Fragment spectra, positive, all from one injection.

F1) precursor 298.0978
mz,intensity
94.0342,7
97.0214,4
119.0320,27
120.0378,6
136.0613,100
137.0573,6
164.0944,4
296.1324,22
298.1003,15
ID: Likely formula C11H15N5O3S ([M+H]+, ion C11H16N5O3S+). (p = 0.96). It comes off at 4.7 min.
Peaks: 298.1003 precursor | 136.0613 C5H6N5+

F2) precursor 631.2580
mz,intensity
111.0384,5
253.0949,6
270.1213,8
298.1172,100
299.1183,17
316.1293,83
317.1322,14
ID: Composition C32H35N6O8+; not identified further. (p = 0.98). It comes off at 6.7 min.
Peaks: 316.1293 C16H18N3O4+

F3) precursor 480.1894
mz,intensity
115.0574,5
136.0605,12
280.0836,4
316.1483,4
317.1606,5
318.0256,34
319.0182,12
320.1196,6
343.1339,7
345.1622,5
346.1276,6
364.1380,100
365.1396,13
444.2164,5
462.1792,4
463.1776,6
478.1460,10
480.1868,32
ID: No confident match or formula. It comes off at 7.1 min.

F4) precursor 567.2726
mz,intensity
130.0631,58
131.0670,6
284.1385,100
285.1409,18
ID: Composition C32H35N6O4+; not identified further. Class: Carboxylic acids and derivatives. (p = 1.00). It comes off at 8.7 min.

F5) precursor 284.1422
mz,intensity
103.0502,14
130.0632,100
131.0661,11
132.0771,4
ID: cyclo(L-Trp-L-Pro), C16H17N3O2, [M+H]+, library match (level 2). SMILES O=C1NC(Cc2c[nH]c3ccccc23)C(=O)N2CCCC12. Compound class: Carboxylic acids and derivatives. It comes off at 9.3 min.
Peaks: 132.0771 C4H10N3O2+ | 103.0502 C3H7N2O2+

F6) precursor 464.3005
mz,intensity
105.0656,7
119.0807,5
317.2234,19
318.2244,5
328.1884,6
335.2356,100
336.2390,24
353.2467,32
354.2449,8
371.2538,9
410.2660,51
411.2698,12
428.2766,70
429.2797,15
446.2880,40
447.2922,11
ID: Likely formula C26H41NO6 ([M+H]+, ion C26H42NO6+). Class: Steroids and steroid derivatives. (p = 0.92). It comes off at 13.0 min.
Peaks: 446.2880 C26H40NO5+ loss of H2O | 354.2449 C23H32NO2+ | 353.2467 C24H33O2+ | 335.2356 C24H31O+
Candidates for C26H41NO6 [M+H]+, with the chance of each: 7-oxo-glycodeoxycholate, CC(CCC(=O)NCC(=O)O)C1CCC2C3C(=O)CC4CC(O)CCC4(C)C3CC(O)C12C (17%) | none of these (83%)

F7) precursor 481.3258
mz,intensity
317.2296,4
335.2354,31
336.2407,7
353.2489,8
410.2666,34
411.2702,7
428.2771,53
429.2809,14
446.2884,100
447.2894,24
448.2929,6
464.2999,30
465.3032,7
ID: Likely formula C26H41NO6 ([M+NH4]+, ion C26H45N2O6+). Class: Steroids and steroid derivatives. (p = 0.98). It comes off at 13.1 min.
Peaks: 464.2999 C26H42NO6+ loss of NH3 | 446.2884 C26H40NO5+ loss of H2O + NH3 | 428.2771 C26H38NO4+ loss of 2 H2O + NH3 | 353.2489 C24H33O2+
Candidates for C26H41NO6 [M+NH4]+, with the chance of each: 7-oxo-glycodeoxycholate, CC(CCC(=O)NCC(=O)O)C1CCC2C3C(=O)CC4CC(O)CCC4(C)C3CC(O)C12C (16%) | none of these (84%)

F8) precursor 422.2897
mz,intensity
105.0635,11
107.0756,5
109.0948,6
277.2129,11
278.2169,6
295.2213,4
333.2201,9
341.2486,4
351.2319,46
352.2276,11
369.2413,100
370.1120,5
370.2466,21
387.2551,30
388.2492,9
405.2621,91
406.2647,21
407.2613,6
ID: Likely formula C24H36O5 ([M+NH4]+, ion C24H40NO5+). Class: Steroids and steroid derivatives. (p = 0.93). It comes off at 13.5 min.
Peaks: 405.2621 C24H37O5+ loss of NH3 | 388.2492 C23H34NO4+ loss of CH6O | 387.2551 C24H35O4+ loss of H2O + NH3 | 369.2413 C24H33O3+ loss of 2 H2O + NH3 | 352.2276 C23H30NO2+ loss of CH10O3 | 351.2319 C24H31O2+ loss of H9NO3 | 341.2486 C23H33O2+ loss of CH7NO3 | 333.2201 C24H29O+ loss of H11NO4

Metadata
Organism or sample type: Niallia circulans
MS platform: micrOTOF-Q II
Study design: Marine bacterial isolates were grown in A1 liquid medium and extracted with ethyl acetate for molecular networking. The runs cover different isolates plus a medium control.
Preparation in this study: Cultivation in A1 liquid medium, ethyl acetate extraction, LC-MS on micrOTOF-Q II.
Run details: extract: ethyl acetate; medium: A1 liquid medium; material: culture extract
Study: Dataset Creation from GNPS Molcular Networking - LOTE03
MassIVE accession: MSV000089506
